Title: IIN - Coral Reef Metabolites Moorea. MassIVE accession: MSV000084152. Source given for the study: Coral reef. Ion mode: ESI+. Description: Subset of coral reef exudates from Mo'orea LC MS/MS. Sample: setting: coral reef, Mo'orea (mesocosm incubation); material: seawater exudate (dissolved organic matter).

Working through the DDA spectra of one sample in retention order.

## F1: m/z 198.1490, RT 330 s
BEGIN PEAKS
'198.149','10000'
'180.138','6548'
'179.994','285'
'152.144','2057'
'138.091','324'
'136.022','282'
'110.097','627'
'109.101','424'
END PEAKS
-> Ion formula C11H20NO2+; adduct and structure open. Estimated probability 1.00.
Peak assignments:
m/z 109.101 C8H13+ (loss of C3H7NO2)
m/z 110.097 C7H12N+ (loss of C4H8O2)
m/z 138.091 C8H12NO+ (loss of C3H8O)
m/z 152.144 C10H18N+ (loss of CH2O2)
m/z 180.138 C11H18NO+ (loss of H2O)
m/z 198.149 C11H20NO2+ precursor

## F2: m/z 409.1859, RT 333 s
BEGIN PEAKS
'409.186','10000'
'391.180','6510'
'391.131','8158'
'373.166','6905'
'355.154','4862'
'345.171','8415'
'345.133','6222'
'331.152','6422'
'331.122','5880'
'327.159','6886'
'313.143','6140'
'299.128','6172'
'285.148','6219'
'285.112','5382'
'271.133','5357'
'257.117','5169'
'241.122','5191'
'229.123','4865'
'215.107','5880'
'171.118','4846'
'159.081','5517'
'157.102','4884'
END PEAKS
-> Likely formula C21H28O8 ([M+H]+, ion C21H29O8+). Likely class: Prenol lipids. Estimated probability 0.92.
Peak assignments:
m/z 157.102 C12H13+
m/z 159.081 C11H11O+
m/z 171.118 C13H15+
m/z 215.107 C14H15O2+
m/z 229.123 C15H17O2+
m/z 241.122 C16H17O2+
m/z 257.117 C16H17O3+
m/z 271.133 C17H19O3+
m/z 285.148 C18H21O3+
m/z 299.128 C18H19O4+
m/z 313.143 C19H21O4+ (loss of C2H8O4)
m/z 327.159 C20H23O4+ (loss of CH6O4)
m/z 345.133 C19H21O6+ (loss of C2H8O2)
m/z 345.171 C20H25O5+ (loss of CH2O2 + H2O)
m/z 355.154 C21H23O5+ (loss of 3 H2O)
m/z 373.166 C21H25O6+ (loss of 2 H2O)
m/z 409.186 C21H29O8+ precursor

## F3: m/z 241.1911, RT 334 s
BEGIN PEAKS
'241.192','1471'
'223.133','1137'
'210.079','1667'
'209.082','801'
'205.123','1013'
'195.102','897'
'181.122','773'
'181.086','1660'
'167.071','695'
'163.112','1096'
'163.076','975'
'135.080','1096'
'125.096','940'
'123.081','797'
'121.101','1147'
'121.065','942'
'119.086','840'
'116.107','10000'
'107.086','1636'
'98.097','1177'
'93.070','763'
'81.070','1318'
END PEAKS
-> Likely formula C13H24N2O2 ([M+H]+, ion C13H25N2O2+). Estimated probability 0.97.
Peak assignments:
m/z 81.070 C6H9+
m/z 93.070 C7H9+
m/z 98.097 C6H12N+
m/z 107.086 C8H11+
m/z 116.107 C6H14NO+
m/z 119.086 C9H11+
m/z 121.065 C8H9O+
m/z 121.101 C9H13+
m/z 123.081 C8H11O+
m/z 125.096 C8H13O+
m/z 163.112 C11H15O+ (loss of C2H10N2O)
m/z 181.122 C11H17O2+ (loss of C2H8N2)
m/z 241.192 C13H25N2O2+ precursor

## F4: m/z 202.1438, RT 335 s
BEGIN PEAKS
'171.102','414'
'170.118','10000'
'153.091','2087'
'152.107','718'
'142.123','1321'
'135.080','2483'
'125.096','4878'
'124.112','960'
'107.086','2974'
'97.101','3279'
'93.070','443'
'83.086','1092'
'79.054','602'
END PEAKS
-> Ion formula C10H20NO3+; adduct and structure open. Likely class: Fatty Acyls. Estimated probability 1.00.
Peak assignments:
m/z 79.054 C6H7+
m/z 83.086 C6H11+
m/z 93.070 C7H9+
m/z 97.101 C7H13+
m/z 107.086 C8H11+ (loss of C2H9NO3)
m/z 124.112 C8H14N+ (loss of C2H6O3)
m/z 125.096 C8H13O+ (loss of C2H7NO2)
m/z 135.080 C9H11O+ (loss of CH9NO2)
m/z 142.123 C8H16NO+ (loss of C2H4O2)
m/z 152.107 C9H14NO+ (loss of CH6O2)
m/z 153.091 C9H13O2+ (loss of CH7NO)
m/z 170.118 C9H16NO2+ (loss of CH4O)
m/z 171.102 C9H15O3+ (loss of CH5N)

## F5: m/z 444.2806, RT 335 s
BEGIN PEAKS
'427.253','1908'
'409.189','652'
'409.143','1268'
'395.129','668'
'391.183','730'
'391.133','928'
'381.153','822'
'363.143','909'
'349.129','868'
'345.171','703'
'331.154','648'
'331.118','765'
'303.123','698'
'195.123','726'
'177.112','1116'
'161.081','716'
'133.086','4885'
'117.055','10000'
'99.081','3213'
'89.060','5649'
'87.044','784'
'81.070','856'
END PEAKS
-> Likely formula C19H38O10 ([M+NH4]+, ion C19H42NO10+). Estimated probability 0.97.
Peak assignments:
m/z 81.070 C6H9+
m/z 87.044 C4H7O2+
m/z 89.060 C4H9O2+
m/z 99.081 C6H11O+
m/z 117.055 C5H9O3+
m/z 133.086 C6H13O3+
m/z 161.081 C7H13O4+
m/z 177.112 C8H17O4+
m/z 195.123 C8H19O5+
m/z 427.253 C19H39O10+ (loss of NH3)

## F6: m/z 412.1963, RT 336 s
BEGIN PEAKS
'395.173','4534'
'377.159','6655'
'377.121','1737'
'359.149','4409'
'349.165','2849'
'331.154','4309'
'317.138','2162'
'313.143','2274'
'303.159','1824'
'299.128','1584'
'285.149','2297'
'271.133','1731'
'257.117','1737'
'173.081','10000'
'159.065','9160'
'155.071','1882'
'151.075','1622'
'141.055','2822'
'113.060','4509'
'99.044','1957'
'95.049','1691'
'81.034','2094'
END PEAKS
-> Likely formula C20H26O8 ([M+NH4]+, ion C20H30NO8+). Estimated probability 0.99.
Peak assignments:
m/z 81.034 C5H5O+
m/z 95.049 C6H7O+
m/z 99.044 C5H7O2+
m/z 113.060 C6H9O2+
m/z 141.055 C7H9O3+
m/z 151.075 C9H11O2+
m/z 155.071 C8H11O3+
m/z 159.065 C7H11O4+
m/z 173.081 C8H13O4+
m/z 271.133 C17H19O3+
m/z 285.149 C18H21O3+
m/z 299.128 C18H19O4+
m/z 303.159 C18H23O4+
m/z 313.143 C19H21O4+ (loss of CH9NO4)
m/z 317.138 C18H21O5+ (loss of C2H9NO3)
m/z 331.154 C19H23O5+ (loss of CH7NO3)
m/z 349.165 C19H25O6+ (loss of CH5NO2)
m/z 359.149 C20H23O6+ (loss of 2 H2O + NH3)
m/z 377.159 C20H25O7+ (loss of H2O + NH3)

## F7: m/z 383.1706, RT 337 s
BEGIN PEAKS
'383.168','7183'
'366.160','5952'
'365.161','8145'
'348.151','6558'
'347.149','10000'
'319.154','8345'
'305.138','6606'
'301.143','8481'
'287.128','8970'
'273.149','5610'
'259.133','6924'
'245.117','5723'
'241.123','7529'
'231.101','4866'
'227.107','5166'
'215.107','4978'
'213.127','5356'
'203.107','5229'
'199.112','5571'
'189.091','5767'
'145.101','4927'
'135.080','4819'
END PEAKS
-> No confident match or formula.

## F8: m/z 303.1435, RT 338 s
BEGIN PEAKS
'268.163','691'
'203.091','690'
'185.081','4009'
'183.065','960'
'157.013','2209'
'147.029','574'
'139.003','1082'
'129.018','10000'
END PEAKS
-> Ion formula C14H23O7+; adduct and structure open. Likely class: Carboxylic acids and derivatives. Estimated probability 1.00.
Peak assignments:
m/z 129.018 C5H5O4+
m/z 147.029 C5H7O5+
m/z 157.013 C6H5O5+
m/z 183.065 C9H11O4+
m/z 185.081 C9H13O4+
m/z 203.091 C9H15O5+

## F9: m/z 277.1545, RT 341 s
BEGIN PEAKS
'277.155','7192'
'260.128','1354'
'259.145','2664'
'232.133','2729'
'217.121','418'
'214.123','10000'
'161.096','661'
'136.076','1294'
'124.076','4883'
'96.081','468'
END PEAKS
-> Ion formula C15H21N2O3+; adduct and structure open. Estimated probability 0.98.
Peak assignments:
m/z 96.081 C6H10N+
m/z 124.076 C7H10NO+
m/z 136.076 C8H10NO+
m/z 161.096 C11H13O+
m/z 214.123 C14H16NO+ (loss of CH5NO2)
m/z 232.133 C14H18NO2+ (loss of CH3NO)
m/z 259.145 C15H19N2O2+ (loss of H2O)
m/z 260.128 C15H18NO3+ (loss of NH3)
m/z 277.155 C15H21N2O3+ precursor

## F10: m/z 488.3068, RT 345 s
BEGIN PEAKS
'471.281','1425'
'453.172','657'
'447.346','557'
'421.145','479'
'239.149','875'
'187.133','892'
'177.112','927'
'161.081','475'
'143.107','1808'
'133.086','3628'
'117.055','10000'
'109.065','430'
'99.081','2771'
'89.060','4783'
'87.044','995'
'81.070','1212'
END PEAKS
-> Likely formula C21H42O11 ([M+NH4]+, ion C21H46NO11+). Estimated probability 0.97.
Peak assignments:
m/z 81.070 C6H9+
m/z 87.044 C4H7O2+
m/z 89.060 C4H9O2+
m/z 99.081 C6H11O+
m/z 109.065 C7H9O+
m/z 117.055 C5H9O3+
m/z 133.086 C6H13O3+
m/z 143.107 C8H15O2+
m/z 161.081 C7H13O4+
m/z 177.112 C8H17O4+
m/z 187.133 C10H19O3+
m/z 239.149 C10H23O6+
m/z 471.281 C21H43O11+ (loss of NH3)

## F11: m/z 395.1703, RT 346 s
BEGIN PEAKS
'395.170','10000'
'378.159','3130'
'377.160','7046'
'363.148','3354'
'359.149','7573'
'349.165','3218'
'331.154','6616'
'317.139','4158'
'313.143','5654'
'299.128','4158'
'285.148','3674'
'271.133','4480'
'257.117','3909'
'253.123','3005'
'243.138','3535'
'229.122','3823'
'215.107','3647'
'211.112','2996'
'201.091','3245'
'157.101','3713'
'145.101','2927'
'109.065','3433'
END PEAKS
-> Ion formula C20H27O8+; adduct and structure open. Likely class: Prenol lipids. Estimated probability 1.00.
Peak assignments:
m/z 109.065 C7H9O+
m/z 145.101 C11H13+
m/z 157.101 C12H13+
m/z 201.091 C13H13O2+
m/z 211.112 C15H15O+
m/z 215.107 C14H15O2+
m/z 229.122 C15H17O2+
m/z 243.138 C16H19O2+
m/z 253.123 C17H17O2+
m/z 257.117 C16H17O3+
m/z 271.133 C17H19O3+
m/z 285.148 C18H21O3+
m/z 299.128 C18H19O4+ (loss of C2H8O4)
m/z 313.143 C19H21O4+ (loss of CH6O4)
m/z 317.139 C18H21O5+ (loss of C2H6O3)
m/z 331.154 C19H23O5+ (loss of CH2O2 + H2O)
m/z 349.165 C19H25O6+ (loss of CH2O2)
m/z 359.149 C20H23O6+ (loss of 2 H2O)
m/z 377.160 C20H25O7+ (loss of H2O)
m/z 395.170 C20H27O8+ precursor

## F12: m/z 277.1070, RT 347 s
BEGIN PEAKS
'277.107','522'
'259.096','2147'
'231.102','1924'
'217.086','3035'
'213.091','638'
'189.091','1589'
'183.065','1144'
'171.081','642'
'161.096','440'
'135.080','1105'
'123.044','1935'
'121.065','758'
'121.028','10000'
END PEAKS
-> Likely formula C15H16O5 ([M+H]+, ion C15H17O5+). Estimated probability 0.91.
Peak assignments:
m/z 121.028 C7H5O2+
m/z 121.065 C8H9O+
m/z 123.044 C7H7O2+
m/z 135.080 C9H11O+
m/z 161.096 C11H13O+
m/z 171.081 C12H11O+
m/z 183.065 C9H11O4+ (loss of C6H6O)
m/z 189.091 C12H13O2+ (loss of C3H4O3)
m/z 213.091 C14H13O2+ (loss of CH2O2 + H2O)
m/z 217.086 C13H13O3+ (loss of C2H4O2)
m/z 231.102 C14H15O3+ (loss of CH2O2)
m/z 259.096 C15H15O4+ (loss of H2O)
m/z 277.107 C15H17O5+ precursor

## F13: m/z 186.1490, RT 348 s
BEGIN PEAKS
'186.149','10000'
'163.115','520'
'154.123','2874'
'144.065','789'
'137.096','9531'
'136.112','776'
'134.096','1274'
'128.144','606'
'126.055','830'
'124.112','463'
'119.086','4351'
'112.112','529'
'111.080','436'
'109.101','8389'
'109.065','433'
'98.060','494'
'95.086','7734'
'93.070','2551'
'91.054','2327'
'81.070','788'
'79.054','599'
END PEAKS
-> Ion formula C10H20NO2+; adduct and structure open. Estimated probability 1.00.
Peak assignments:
m/z 79.054 C6H7+
m/z 81.070 C6H9+
m/z 91.054 C7H7+ (loss of C3H13NO2)
m/z 93.070 C7H9+ (loss of C3H11NO2)
m/z 95.086 C7H11+ (loss of C3H9NO2)
m/z 98.060 C5H8NO+ (loss of C5H12O)
m/z 109.065 C7H9O+ (loss of C3H11NO)
m/z 109.101 C8H13+ (loss of C2H7NO2)
m/z 111.080 C7H11O+ (loss of C3H9NO)
m/z 112.112 C7H14N+ (loss of C3H6O2)
m/z 119.086 C9H11+ (loss of CH9NO2)
m/z 124.112 C8H14N+ (loss of C2H6O2)
m/z 128.144 C8H18N+ (loss of C2H2O2)
m/z 134.096 C9H12N+ (loss of CH8O2)
m/z 136.112 C9H14N+ (loss of CH6O2)
m/z 137.096 C9H13O+ (loss of CH7NO)
m/z 154.123 C9H16NO+ (loss of CH4O)
m/z 186.149 C10H20NO2+ precursor

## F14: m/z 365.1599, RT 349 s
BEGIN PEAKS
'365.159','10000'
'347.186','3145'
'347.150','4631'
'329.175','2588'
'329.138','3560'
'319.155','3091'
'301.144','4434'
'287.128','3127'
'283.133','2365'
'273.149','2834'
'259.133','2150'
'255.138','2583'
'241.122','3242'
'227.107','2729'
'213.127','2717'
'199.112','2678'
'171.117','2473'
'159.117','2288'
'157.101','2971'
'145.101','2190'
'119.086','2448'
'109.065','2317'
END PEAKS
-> Ion formula C19H25O7+; adduct and structure open. Estimated probability 1.00.
Peak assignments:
m/z 109.065 C7H9O+
m/z 119.086 C9H11+
m/z 145.101 C11H13+
m/z 157.101 C12H13+
m/z 159.117 C12H15+
m/z 171.117 C13H15+
m/z 199.112 C14H15O+
m/z 213.127 C15H17O+
m/z 227.107 C15H15O2+
m/z 241.122 C16H17O2+
m/z 255.138 C17H19O2+
m/z 259.133 C16H19O3+
m/z 273.149 C17H21O3+ (loss of C2H4O4)
m/z 283.133 C18H19O3+ (loss of CH6O4)
m/z 287.128 C17H19O4+ (loss of C2H6O3)
m/z 301.144 C18H21O4+ (loss of CH2O2 + H2O)
m/z 319.155 C18H23O5+ (loss of CH2O2)
m/z 329.138 C19H21O5+ (loss of 2 H2O)
m/z 347.150 C19H23O6+ (loss of H2O)
m/z 365.159 C19H25O7+ precursor

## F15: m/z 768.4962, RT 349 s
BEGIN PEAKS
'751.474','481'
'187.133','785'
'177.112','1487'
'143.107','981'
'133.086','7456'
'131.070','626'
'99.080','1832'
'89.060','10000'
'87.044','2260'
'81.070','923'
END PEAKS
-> Likely formula C34H70O17 ([M+NH4]+, ion C34H74NO17+). Likely class: Organooxygen compounds. Estimated probability 0.92.
Chance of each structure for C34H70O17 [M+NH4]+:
CCC(CO)(COCCOCCOCCOCCOCCOCCOCCO)COCCOCCOCCOCCOCCOCCOCCO (in silico) 0.07
CCC(COCCOCCOCCOCCO)(COCCOCCOCCOCCOCCO)COCCOCCOCCOCCOCCO (in silico) 0.04
none of these 0.89
Peak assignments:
m/z 81.070 C6H9+
m/z 87.044 C4H7O2+
m/z 89.060 C4H9O2+
m/z 99.080 C6H11O+
m/z 131.070 C6H11O3+
m/z 133.086 C6H13O3+
m/z 143.107 C8H15O2+
m/z 177.112 C8H17O4+
m/z 187.133 C10H19O3+

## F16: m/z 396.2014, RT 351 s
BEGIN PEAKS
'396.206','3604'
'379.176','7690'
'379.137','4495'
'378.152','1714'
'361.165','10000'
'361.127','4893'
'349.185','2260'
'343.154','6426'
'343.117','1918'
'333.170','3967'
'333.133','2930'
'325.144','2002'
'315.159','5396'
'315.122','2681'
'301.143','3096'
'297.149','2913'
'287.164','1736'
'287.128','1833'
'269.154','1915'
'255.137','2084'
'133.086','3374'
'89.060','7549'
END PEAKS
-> Ion formula C20H30NO7+; adduct and structure open. Estimated probability 1.00.
Peak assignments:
m/z 89.060 C4H9O2+
m/z 133.086 C6H13O3+
m/z 269.154 C18H21O2+
m/z 287.128 C17H19O4+
m/z 287.164 C18H23O3+
m/z 297.149 C19H21O3+ (loss of CH9NO4)
m/z 301.143 C18H21O4+ (loss of C2H9NO3)
m/z 315.122 C18H19O5+ (loss of C2H11NO2)
m/z 315.159 C19H23O4+ (loss of CH7NO3)
m/z 325.144 C20H21O4+ (loss of H9NO3)
m/z 333.133 C18H21O6+ (loss of C2H9NO)
m/z 333.170 C19H25O5+ (loss of CH5NO2)
m/z 343.154 C20H23O5+ (loss of 2 H2O + NH3)
m/z 361.165 C20H25O6+ (loss of H2O + NH3)
m/z 379.176 C20H27O7+ (loss of NH3)
m/z 396.206 C20H30NO7+ precursor

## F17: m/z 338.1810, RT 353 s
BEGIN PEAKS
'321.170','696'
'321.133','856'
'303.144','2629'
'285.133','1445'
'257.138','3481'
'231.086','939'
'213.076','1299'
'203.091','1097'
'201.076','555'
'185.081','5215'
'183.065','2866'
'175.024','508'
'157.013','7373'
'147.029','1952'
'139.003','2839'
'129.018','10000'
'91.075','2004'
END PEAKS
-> Likely formula C14H24O8 ([M+NH4]+, ion C14H28NO8+). Likely class: Carboxylic acids and derivatives. Estimated probability 0.99.
Peak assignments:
m/z 91.075 C4H11O2+
m/z 129.018 C5H5O4+
m/z 147.029 C5H7O5+
m/z 157.013 C6H5O5+
m/z 175.024 C6H7O6+
m/z 183.065 C9H11O4+
m/z 185.081 C9H13O4+
m/z 203.091 C9H15O5+
m/z 257.138 C13H21O5+ (loss of CH7NO3)
m/z 285.133 C14H21O6+ (loss of 2 H2O + NH3)
m/z 303.144 C14H23O7+ (loss of H2O + NH3)

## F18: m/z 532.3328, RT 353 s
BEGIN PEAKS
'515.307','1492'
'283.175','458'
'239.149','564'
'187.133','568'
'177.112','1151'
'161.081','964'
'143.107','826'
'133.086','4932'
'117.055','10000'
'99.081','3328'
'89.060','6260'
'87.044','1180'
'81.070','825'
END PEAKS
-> Likely formula C23H46O12 ([M+NH4]+, ion C23H50NO12+). Estimated probability 0.99.
Peak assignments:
m/z 81.070 C6H9+
m/z 87.044 C4H7O2+
m/z 89.060 C4H9O2+
m/z 99.081 C6H11O+
m/z 117.055 C5H9O3+
m/z 133.086 C6H13O3+
m/z 143.107 C8H15O2+
m/z 161.081 C7H13O4+
m/z 177.112 C8H17O4+
m/z 187.133 C10H19O3+
m/z 239.149 C10H23O6+
m/z 283.175 C12H27O7+
m/z 515.307 C23H47O12+ (loss of NH3)

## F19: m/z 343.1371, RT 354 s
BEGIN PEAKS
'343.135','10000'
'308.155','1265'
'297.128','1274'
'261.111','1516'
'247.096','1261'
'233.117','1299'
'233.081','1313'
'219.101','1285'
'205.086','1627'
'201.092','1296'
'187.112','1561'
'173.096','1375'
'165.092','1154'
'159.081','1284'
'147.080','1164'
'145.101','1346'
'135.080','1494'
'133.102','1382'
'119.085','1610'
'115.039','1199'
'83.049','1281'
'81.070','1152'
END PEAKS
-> Likely formula C14H24O8 ([M+Na]+, ion C14H24NaO8+). Likely class: Carboxylic acids and derivatives. This ion alone may not settle the call. Estimated probability 0.93.
Peak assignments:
m/z 81.070 C6H9+
m/z 83.049 C5H7O+
m/z 115.039 C5H7O3+
m/z 119.085 C9H11+
m/z 133.102 C10H13+
m/z 135.080 C9H11O+
m/z 145.101 C11H13+
m/z 147.080 C10H11O+
m/z 159.081 C11H11O+
m/z 165.092 C10H13O2+
m/z 173.096 C12H13O+
m/z 187.112 C13H15O+
m/z 201.092 C13H13O2+
m/z 205.086 C12H13O3+
m/z 219.101 C13H15O3+
m/z 233.081 C13H13O4+
m/z 247.096 C14H15O4+ (loss of H9NaO4)
m/z 343.135 C14H24NaO8+ precursor

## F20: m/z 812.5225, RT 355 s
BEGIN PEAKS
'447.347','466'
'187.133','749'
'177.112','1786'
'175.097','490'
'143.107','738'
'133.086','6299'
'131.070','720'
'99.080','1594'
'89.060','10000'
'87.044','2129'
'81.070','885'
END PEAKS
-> Likely formula C36H74O18 ([M+NH4]+, ion C36H78NO18+). Likely class: Organooxygen compounds. Estimated probability 0.91.
Chance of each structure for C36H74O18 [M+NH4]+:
CCC(COCCOCCOCCOCCOCCO)(COCCOCCOCCOCCOCCO)COCCOCCOCCOCCOCCO 0.30
CCC(COCCOCCOCCOCCO)(COCCOCCOCCOCCO)COCCOCCOCCOCCOCCOCCOCCO (in silico) 0.05
CCC(CO)(COCCOCCOCCOCCOCCOCCOCCO)COCCOCCOCCOCCOCCOCCOCCOCCO (in silico) 0.04
none of these 0.61
Peak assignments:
m/z 81.070 C6H9+
m/z 87.044 C4H7O2+
m/z 89.060 C4H9O2+
m/z 99.080 C6H11O+
m/z 131.070 C6H11O3+
m/z 133.086 C6H13O3+
m/z 143.107 C8H15O2+
m/z 175.097 C8H15O4+
m/z 177.112 C8H17O4+
m/z 187.133 C10H19O3+

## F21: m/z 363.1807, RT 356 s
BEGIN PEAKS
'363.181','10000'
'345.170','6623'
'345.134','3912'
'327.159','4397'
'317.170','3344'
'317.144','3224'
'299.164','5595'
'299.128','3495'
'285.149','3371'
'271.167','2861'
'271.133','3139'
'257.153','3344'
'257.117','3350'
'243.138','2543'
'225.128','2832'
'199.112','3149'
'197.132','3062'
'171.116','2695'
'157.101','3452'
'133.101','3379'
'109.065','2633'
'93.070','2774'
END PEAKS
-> Likely formula C20H26O6 ([M+H]+, ion C20H27O6+). Estimated probability 0.86.
Peak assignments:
m/z 93.070 C7H9+
m/z 109.065 C7H9O+
m/z 133.101 C10H13+
m/z 157.101 C12H13+
m/z 171.116 C13H15+
m/z 197.132 C15H17+
m/z 199.112 C14H15O+
m/z 225.128 C16H17O+
m/z 243.138 C16H19O2+
m/z 257.117 C16H17O3+
m/z 257.153 C17H21O2+
m/z 271.133 C17H19O3+ (loss of C3H8O3)
m/z 285.149 C18H21O3+ (loss of C2H6O3)
m/z 299.128 C18H19O4+ (loss of C2H8O2)
m/z 299.164 C19H23O3+ (loss of CH2O2 + H2O)
m/z 327.159 C20H23O4+ (loss of 2 H2O)
m/z 345.170 C20H25O5+ (loss of H2O)
m/z 363.181 C20H27O6+ precursor

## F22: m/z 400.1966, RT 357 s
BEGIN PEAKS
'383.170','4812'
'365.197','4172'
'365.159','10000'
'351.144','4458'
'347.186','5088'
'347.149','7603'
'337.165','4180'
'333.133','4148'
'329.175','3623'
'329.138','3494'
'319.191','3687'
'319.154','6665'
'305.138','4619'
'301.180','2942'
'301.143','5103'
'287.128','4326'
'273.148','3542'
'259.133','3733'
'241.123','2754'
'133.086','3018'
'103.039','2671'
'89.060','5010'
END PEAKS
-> Likely formula C19H26O8 ([M+NH4]+, ion C19H30NO8+). Estimated probability 0.96.
Peak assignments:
m/z 89.060 C4H9O2+
m/z 103.039 C4H7O3+
m/z 133.086 C6H13O3+
m/z 241.123 C16H17O2+
m/z 259.133 C16H19O3+
m/z 273.148 C17H21O3+
m/z 287.128 C17H19O4+
m/z 301.143 C18H21O4+ (loss of CH9NO4)
m/z 305.138 C17H21O5+ (loss of C2H9NO3)
m/z 319.154 C18H23O5+ (loss of CH7NO3)
m/z 329.138 C19H21O5+ (loss of H9NO3)
m/z 333.133 C18H21O6+ (loss of CH9NO2)
m/z 337.165 C18H25O6+ (loss of CH5NO2)
m/z 347.149 C19H23O6+ (loss of 2 H2O + NH3)
m/z 351.144 C18H23O7+ (loss of CH7NO)
m/z 365.159 C19H25O7+ (loss of H2O + NH3)
m/z 383.170 C19H27O8+ (loss of NH3)

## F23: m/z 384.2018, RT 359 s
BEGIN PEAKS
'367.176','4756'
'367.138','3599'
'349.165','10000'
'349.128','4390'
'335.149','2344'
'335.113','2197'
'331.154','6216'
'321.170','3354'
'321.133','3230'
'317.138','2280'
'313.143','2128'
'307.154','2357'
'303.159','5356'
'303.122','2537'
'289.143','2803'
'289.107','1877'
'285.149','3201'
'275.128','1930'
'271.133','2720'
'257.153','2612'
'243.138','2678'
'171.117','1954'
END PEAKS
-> Likely formula C19H26O7 ([M+NH4]+, ion C19H30NO7+). Estimated probability 0.98.
Peak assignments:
m/z 171.117 C13H15+
m/z 243.138 C16H19O2+
m/z 257.153 C17H21O2+
m/z 271.133 C17H19O3+
m/z 275.128 C16H19O4+
m/z 285.149 C18H21O3+ (loss of CH9NO4)
m/z 289.107 C16H17O5+ (loss of C3H13NO2)
m/z 289.143 C17H21O4+ (loss of C2H9NO3)
m/z 303.122 C17H19O5+ (loss of C2H11NO2)
m/z 303.159 C18H23O4+ (loss of CH7NO3)
m/z 307.154 C17H23O5+ (loss of C2H7NO2)
m/z 313.143 C19H21O4+ (loss of H9NO3)
m/z 317.138 C18H21O5+ (loss of CH9NO2)
m/z 321.133 C17H21O6+ (loss of C2H9NO)
m/z 321.170 C18H25O5+ (loss of CH5NO2)
m/z 331.154 C19H23O5+ (loss of 2 H2O + NH3)
m/z 335.149 C18H23O6+ (loss of CH7NO)
m/z 349.165 C19H25O6+ (loss of H2O + NH3)
m/z 367.176 C19H27O7+ (loss of NH3)

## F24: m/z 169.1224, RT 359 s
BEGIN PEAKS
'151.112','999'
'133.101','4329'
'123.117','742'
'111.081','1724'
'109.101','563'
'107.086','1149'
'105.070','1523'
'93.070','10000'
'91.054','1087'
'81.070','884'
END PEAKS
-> Ion formula C10H17O2+; adduct and structure open. Estimated probability 1.00.
Peak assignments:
m/z 81.070 C6H9+ (loss of C4H8O2)
m/z 91.054 C7H7+ (loss of C3H10O2)
m/z 93.070 C7H9+ (loss of C3H8O2)
m/z 105.070 C8H9+ (loss of C2H8O2)
m/z 107.086 C8H11+ (loss of C2H6O2)
m/z 109.101 C8H13+ (loss of C2H4O2)
m/z 111.081 C7H11O+ (loss of C3H6O)
m/z 123.117 C9H15+ (loss of CH2O2)
m/z 133.101 C10H13+ (loss of 2 H2O)
m/z 151.112 C10H15O+ (loss of H2O)

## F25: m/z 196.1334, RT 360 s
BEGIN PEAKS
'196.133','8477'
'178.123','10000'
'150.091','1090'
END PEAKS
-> Ion formula C11H18NO2+; adduct and structure open. Estimated probability 1.00.
Peak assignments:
m/z 150.091 C9H12NO+ (loss of C2H6O)
m/z 178.123 C11H16NO+ (loss of H2O)
m/z 196.133 C11H18NO2+ precursor
